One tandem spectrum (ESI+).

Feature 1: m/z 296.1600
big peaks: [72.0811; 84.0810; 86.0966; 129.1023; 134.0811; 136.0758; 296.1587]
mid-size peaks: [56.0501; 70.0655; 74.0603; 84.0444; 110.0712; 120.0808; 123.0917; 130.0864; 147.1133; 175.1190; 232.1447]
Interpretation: Formula C14H21N3O4 ([M+H]+), rings plus double bonds: 6. No structure assigned. tR 47 s.

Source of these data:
Sample origin: Rattus norvegicus
Instrument: Q Exactive
This injection: material: feces
Dataset: ONR RatStudy
